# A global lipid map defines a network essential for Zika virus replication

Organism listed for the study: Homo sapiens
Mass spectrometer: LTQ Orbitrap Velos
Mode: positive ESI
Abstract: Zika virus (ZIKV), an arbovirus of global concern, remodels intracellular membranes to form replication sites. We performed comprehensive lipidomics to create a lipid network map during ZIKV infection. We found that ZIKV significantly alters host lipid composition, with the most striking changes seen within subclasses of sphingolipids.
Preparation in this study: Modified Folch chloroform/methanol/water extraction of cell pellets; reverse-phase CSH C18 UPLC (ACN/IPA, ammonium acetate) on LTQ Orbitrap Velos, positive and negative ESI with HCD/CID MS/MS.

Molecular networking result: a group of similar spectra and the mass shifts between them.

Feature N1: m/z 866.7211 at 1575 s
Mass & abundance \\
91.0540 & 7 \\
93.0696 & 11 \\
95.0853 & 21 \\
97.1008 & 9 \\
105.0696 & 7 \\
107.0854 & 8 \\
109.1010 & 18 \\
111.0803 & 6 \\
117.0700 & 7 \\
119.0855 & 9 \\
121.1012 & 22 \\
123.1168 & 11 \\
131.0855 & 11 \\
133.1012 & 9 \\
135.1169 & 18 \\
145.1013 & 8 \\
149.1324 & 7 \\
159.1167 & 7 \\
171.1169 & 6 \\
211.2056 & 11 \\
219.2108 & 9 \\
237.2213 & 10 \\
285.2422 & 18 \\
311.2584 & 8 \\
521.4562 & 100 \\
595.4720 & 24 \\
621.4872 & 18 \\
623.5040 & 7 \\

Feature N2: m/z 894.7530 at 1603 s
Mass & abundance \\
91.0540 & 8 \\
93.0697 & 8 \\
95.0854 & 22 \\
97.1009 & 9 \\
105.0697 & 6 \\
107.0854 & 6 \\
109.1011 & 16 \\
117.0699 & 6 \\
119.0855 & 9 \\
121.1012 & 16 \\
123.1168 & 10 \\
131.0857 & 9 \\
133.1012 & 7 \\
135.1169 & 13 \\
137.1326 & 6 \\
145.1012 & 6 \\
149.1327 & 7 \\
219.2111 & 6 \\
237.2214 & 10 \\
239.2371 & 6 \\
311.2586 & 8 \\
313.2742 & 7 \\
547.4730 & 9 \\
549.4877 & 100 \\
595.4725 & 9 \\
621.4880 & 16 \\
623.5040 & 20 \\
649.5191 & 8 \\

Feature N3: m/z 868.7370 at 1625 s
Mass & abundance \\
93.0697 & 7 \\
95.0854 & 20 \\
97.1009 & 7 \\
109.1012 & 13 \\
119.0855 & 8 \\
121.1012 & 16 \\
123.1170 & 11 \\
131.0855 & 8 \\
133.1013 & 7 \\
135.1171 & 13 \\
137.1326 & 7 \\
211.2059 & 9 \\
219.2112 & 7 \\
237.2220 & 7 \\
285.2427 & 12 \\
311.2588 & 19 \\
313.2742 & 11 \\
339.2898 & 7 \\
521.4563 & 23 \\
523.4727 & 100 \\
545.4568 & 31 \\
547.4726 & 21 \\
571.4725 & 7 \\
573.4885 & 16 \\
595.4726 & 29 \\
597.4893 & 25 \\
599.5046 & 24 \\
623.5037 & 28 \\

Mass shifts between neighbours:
N2 vs N1: delta m/z 28.0319, +C2H4
N3 vs N1: delta m/z 2.0159, +H2

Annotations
N1: triacylglycerol; TG 52:7; C55H92O6; [M+NH4]+.
N2: Fragment formulas: 623.5040 C41H67O4+, 549.4877 C35H65O4+, 121.1012 C9H13+, 95.0854 C7H11+. Lipid: TG 54:7 (C57H96O6, [M+NH4]+). Only the total of carbons and double bonds is known.
N3: Fragment formulas: 595.4726 C39H63O4+, 545.4568 C35H61O4+, 523.4727 C33H63O4+. [M+NH4]+ of TG 52:6, C55H94O6 (rule-based lipid annotation).
